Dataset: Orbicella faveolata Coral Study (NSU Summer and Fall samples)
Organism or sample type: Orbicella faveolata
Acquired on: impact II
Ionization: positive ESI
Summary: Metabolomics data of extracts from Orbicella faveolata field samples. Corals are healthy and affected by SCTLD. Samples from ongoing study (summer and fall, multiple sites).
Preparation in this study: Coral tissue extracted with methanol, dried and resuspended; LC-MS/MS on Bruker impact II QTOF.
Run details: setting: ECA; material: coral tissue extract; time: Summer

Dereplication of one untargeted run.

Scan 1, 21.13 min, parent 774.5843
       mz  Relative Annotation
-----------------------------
 104.1063      1000 C5H14NO+
 132.1013       319 C6H14NO2+
 184.0724        92
 772.5694       453
 774.5837       611 C46H80NO8+ (precursor)
Interpretation: Best ion formula, uncertain: C46H80NO8+.

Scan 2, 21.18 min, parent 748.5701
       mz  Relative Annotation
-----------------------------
  86.0962        37
 104.1065      1000 C5H14NO+
 132.1015       320 C6H14NO2+
 184.0726       105
 361.2733        36
 746.5977        23
 748.5715       708 C44H78NO8+ (precursor)
Interpretation: Best ion formula, uncertain: C44H78NO8+.

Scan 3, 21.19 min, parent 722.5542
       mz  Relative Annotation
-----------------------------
  86.0963        51 C5H12N+
 104.1066      1000 C5H14NO+
 132.1016       320 C6H14NO2+
 720.5772       197
 722.5552       874 C42H76NO8+ (precursor)
Interpretation: Likely formula C42H75NO8 ([M+H]+, ion C42H76NO8+). Likely class: Glycerolipids. (p = 0.98)

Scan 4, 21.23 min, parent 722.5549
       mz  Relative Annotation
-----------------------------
  81.0694        51   C6H9+
  86.0960        43 C5H12N+
 104.1065      1000 C5H14NO+
 132.1014       370 C6H14NO2+
 178.1075        64 C7H16NO4+
 720.5763       271
 722.5555       957 C42H76NO8+ (precursor)
Interpretation: Likely formula C42H75NO8 ([M+H]+, ion C42H76NO8+). Likely class: Glycerolipids. (p = 0.98)

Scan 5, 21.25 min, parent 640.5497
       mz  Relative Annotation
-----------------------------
  85.0280       858 C4H5O2+
  86.0315        34
  97.1008        74  C7H13+
 109.1013        36  C8H13+
 111.1165        39  C8H15+
 121.1010        30
 135.1157        19
 144.1019        97
 171.0649        19
 177.1635        97 C13H21+
 195.1740        81 C13H23O+
 285.2784        44 C18H37O2+
 297.2061       138 C17H29O4+
 638.5352        87
 640.5505      1000 C38H74NO6+ (precursor)
Interpretation: Precursor ion composition C38H74NO6+; no structure assigned.

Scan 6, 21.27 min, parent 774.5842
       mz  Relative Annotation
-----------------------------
 104.1068      1000 C5H14NO+
 132.1017       334 C6H14NO2+
 184.0735       104
 772.5721       195
 774.5870       956 C46H80NO8+ (precursor)
Interpretation: Best ion formula, uncertain: C46H80NO8+.

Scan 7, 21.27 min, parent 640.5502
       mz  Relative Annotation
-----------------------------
  85.0280       855 C4H5O2+
  86.0314        35
  95.0852        81  C7H11+
 109.1012        44  C8H13+
 111.1165        38  C8H15+
 144.1018        90
 151.1475        20
 177.1638        89 C13H21+
 195.1743        94 C13H23O+
 285.2788        47 C18H37O2+
 297.2062       141 C17H29O4+
 638.5352        85
 640.5498      1000 C38H74NO6+ (precursor)
Interpretation: Level 4: C38H74NO6+.

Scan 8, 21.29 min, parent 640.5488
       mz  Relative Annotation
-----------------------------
  85.0279       854 C4H5O2+
  86.0314        35
  97.1006        88  C7H13+
 109.1007        40  C8H13+
 121.1006        36  C9H13+
 135.1167        22
 144.1011        80
 177.1632       102 C13H21+
 195.1739       110 C13H23O+
 297.2059       157 C17H29O4+
 638.5339        70
 640.5488      1000 C38H74NO6+ (precursor)
Interpretation: Formula only (level 4): ion C38H74NO6+; adduct uncertain.

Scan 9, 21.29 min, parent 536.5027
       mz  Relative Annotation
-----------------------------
  79.0537        30
  94.0648        93  C6H8N+
 262.2519      1000 C18H32N+
 280.2628       149 C18H34NO+
 518.4907       533 C34H64NO2+ loss of H2O
Interpretation: Likely formula C34H65NO3 ([M+H]+, ion C34H66NO3+). Likely class: Sphingolipids. (p = 0.98)

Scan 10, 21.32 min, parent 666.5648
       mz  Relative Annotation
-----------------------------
  81.0695        43   C6H9+
  85.0278       654 C4H5O2+
  99.0429        60 C5H7O2+
 109.1003       102  C8H13+
 123.1163       158  C9H15+
 664.5493        85
 666.5634      1000 C40H76NO6+ (precursor)
Interpretation: Level 4: C40H76NO6+.

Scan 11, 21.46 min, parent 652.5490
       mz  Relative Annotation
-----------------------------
  81.0693        90   C6H9+
  85.0278      1000 C4H5O2+
  95.0851       274  C7H11+
 103.0392        43 C4H7O3+
 109.1006       187  C8H13+
 144.1014       153
 165.1633       255 C12H21+
 207.1736       306 C14H23O+
 652.5482       783 C39H74NO6+ (precursor)
Interpretation: Level 4: C39H74NO6+.

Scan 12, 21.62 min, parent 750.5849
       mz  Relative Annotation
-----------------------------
  86.0959        29
 104.1066       903 C5H14NO+
 105.1103        42
 132.1016       297 C6H14NO2+
 178.1071        50 C7H16NO4+
 361.2737        57 C23H37O3+
 750.5865      1000 C44H80NO8+ (precursor)
Interpretation: Composition C44H80NO8+; not identified further. Likely class: Glycerolipids. (p = 0.99)

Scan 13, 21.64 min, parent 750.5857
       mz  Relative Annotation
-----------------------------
  86.0963        38
 104.1067      1000 C5H14NO+
 105.1099        53
 132.1014       338 C6H14NO2+
 178.1069        65 C7H16NO4+
 361.2734        73 C23H37O3+
 392.2923        40 C27H38NO+
 494.3483        21
 750.5863       868 C44H80NO8+ (precursor)
Interpretation: Composition C44H80NO8+; not identified further. Likely class: Glycerolipids. (p = 0.99)

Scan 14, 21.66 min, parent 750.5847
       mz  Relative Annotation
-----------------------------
  86.0961        40 C5H12N+
 104.1065      1000 C5H14NO+
 105.1101        51
 132.1015       337 C6H14NO2+
 178.1069        59 C7H16NO4+
 361.2737        85 C23H37O3+
 392.2928        48 C27H38NO+
 494.3464        20
 750.5868       998 C44H80NO8+ (precursor)
Interpretation: Composition C44H80NO8+; not identified further. Likely class: Glycerolipids. (p = 0.99)

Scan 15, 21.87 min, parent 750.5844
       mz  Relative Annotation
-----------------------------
  86.0961        27
 104.1065       732 C5H14NO+
 105.1100        39
 132.1014       262 C6H14NO2+
 178.1067        47 C7H16NO4+
 361.2731        68 C23H37O3+
 392.2923        38 C27H38NO+
 494.3476        17
 750.5867      1000 C44H80NO8+ (precursor)
Interpretation: Composition C44H80NO8+; not identified further. Likely class: Glycerolipids. (p = 0.99)

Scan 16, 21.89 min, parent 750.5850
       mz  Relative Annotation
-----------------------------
  86.0960        42 C5H12N+
 104.1064       950 C5H14NO+
 105.1097        54
 132.1014       334 C6H14NO2+
 178.1066        68 C7H16NO4+
 361.2726        74 C23H37O3+
 392.2919        42 C27H38NO+
 472.3631        20
 750.5854      1000 C44H80NO8+ (precursor)
Interpretation: Composition C44H80NO8+; not identified further. Likely class: Glycerolipids. (p = 0.99)

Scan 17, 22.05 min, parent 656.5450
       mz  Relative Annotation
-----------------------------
  85.0280        49 C4H5O2+
 144.1011        83 C7H14NO2+
 236.1489       665 C10H22NO5+
 428.3370       131 C24H46NO5+
 446.3470       690 C24H48NO6+
 654.5650        56
 656.5431      1000 C38H74NO7+ (precursor)
Interpretation: Lipid: DGTS 28:0 (C38H73NO7, [M+H]+). Sum composition; the individual chains are not resolved.

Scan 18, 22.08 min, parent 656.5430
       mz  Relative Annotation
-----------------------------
  85.0277        65 C4H5O2+
 144.1011        97 C7H14NO2+
 236.1490       691 C10H22NO5+
 428.3368       159 C24H46NO5+
 446.3474       806 C24H48NO6+
 654.5644        52
 656.5447      1000 C38H74NO7+ (precursor)
Interpretation: Fragments are those of a DGTS or DGTA betaine lipid. Mass fits DGTS 28:0, C38H73NO7, as [M+H]+.

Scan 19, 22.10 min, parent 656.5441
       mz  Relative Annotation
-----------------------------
 144.1013        89 C7H14NO2+
 236.1491       677 C10H22NO5+
 428.3371       152 C24H46NO5+
 446.3478       756 C24H48NO6+
 654.5678        46
 656.5450      1000 C38H74NO7+ (precursor)
Interpretation: Level 3: DGTS 28:0 | C38H73NO7 | [M+H]+.

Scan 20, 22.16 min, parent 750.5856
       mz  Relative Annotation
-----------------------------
  79.0536        37
  91.0538        55   C7H7+
  95.0850        56  C7H11+
 104.1065      1000 C5H14NO+
 105.1095        59
 119.0845        45  C9H11+
 129.0534        33
 132.1013       304 C6H14NO2+
 178.1071        57 C7H16NO4+
 203.1797        36
 294.3157        62 C20H40N+
 361.2732       288 C23H37O3+
 392.2926       193 C27H38NO+
 484.2821        43
 750.5864       989 C44H80NO8+ (precursor)
Interpretation: Likely formula C44H79NO8 ([M+H]+, ion C44H80NO8+). Likely class: Glycerolipids. (p = 0.82)
